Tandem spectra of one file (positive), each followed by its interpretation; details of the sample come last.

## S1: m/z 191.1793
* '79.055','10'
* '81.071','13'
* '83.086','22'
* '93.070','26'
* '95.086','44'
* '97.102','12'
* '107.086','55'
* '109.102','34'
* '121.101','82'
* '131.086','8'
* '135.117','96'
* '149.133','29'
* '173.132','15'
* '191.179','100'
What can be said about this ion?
Ion formula C14H23+; adduct and structure open. Confidence 1.00. RT = 9.7 min.
Fragment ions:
- 79.055: C6H7+
- 81.071: C6H9+
- 83.086: C6H11+
- 93.070: C7H9+ (C7H14 lost)
- 95.086: C7H11+ (C7H12 lost)
- 97.102: C7H13+ (C7H10 lost)
- 107.086: C8H11+ (C6H12 lost)
- 109.102: C8H13+ (C6H10 lost)
- 135.117: C10H15+ (C4H8 lost)
- 149.133: C11H17+ (C3H6 lost)
- 191.179: precursor

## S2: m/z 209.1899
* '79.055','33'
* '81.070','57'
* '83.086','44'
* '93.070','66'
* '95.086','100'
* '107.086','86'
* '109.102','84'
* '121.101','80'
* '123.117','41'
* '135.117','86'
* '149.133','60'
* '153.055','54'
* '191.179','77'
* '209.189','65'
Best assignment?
Ion formula C14H25O+; adduct and structure open. Confidence 1.00. RT = 9.7 min.
Fragment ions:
- 79.055: C6H7+
- 81.070: C6H9+
- 83.086: C6H11+
- 93.070: C7H9+
- 95.086: C7H11+
- 107.086: C8H11+
- 109.102: C8H13+
- 123.117: C9H15+ (C5H10O lost)
- 135.117: C10H15+ (C4H10O lost)
- 149.133: C11H17+ (C3H8O lost)
- 191.179: C14H23+ (H2O lost)
- 209.189: precursor

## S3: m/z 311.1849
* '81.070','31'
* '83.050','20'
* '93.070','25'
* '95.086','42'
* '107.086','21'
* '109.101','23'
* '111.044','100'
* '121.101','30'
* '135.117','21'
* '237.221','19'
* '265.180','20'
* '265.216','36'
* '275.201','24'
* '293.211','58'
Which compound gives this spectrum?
Ion formula C17H27O5+; adduct and structure open. Confidence 0.97. RT = 9.7 min.
Fragment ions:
- 81.070: C6H9+
- 83.050: C5H7O+
- 93.070: C7H9+
- 95.086: C7H11+
- 107.086: C8H11+
- 109.101: C8H13+
- 111.044: C6H7O2+
- 135.117: C10H15+
- 265.180: C16H25O3+ (CH2O2 lost)

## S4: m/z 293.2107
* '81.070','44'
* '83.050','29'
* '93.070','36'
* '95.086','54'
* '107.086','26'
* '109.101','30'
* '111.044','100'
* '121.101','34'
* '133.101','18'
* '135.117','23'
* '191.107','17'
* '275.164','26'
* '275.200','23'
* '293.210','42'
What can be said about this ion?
Ion formula C18H29O3+; adduct and structure open. Confidence 1.00. RT = 9.7 min.
Fragment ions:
- 81.070: C6H9+
- 83.050: C5H7O+
- 93.070: C7H9+
- 95.086: C7H11+
- 107.086: C8H11+
- 109.101: C8H13+
- 111.044: C6H7O2+
- 135.117: C10H15+
- 191.107: C12H15O2+
- 275.200: C18H27O2+ (H2O lost)
- 293.210: precursor

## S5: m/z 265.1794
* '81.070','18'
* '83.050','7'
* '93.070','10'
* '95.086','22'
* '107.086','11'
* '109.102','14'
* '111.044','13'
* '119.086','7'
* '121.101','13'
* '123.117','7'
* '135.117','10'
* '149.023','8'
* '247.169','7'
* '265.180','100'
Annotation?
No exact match. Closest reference: b-Caryophyllene oxide, C=C1CCC2OC2(C)CCC2C1CC2(C)C ([M+H]+ 221.1900), shifted by +43.9898 (+CO2). So [M+H]+ of C16H24O3. Treat the relationship as a lead only. Possibly an in-source product of S3. RT = 9.8 min.
Fragment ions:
- 81.070: C6H9+
- 83.050: C5H7O+
- 93.070: C7H9+
- 95.086: C7H11+
- 107.086: C8H11+
- 109.102: C8H13+
- 111.044: C6H7O2+
- 119.086: C9H11+
- 123.117: C9H15+
- 135.117: C10H15+
- 247.169: C16H23O2+ (H2O lost)
- 265.180: precursor

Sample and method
Source given for the study: environmental samples
MS platform: Q Exactive
Study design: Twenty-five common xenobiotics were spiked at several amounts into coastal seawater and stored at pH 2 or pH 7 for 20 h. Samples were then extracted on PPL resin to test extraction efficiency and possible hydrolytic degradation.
Preparation in this study: Seawater spiked with xenobiotics, stored at pH 2 or pH 7 for 20 h, solid phase extraction on PPL resin, LC-MS on Q Exactive.
Treatment: xenobiotic mix spike
Material: seawater extracted on PPL resin
Storage ph: 2
Dose: 1 ng
Setting: coastal seawater pier
Time: 20 h
Title: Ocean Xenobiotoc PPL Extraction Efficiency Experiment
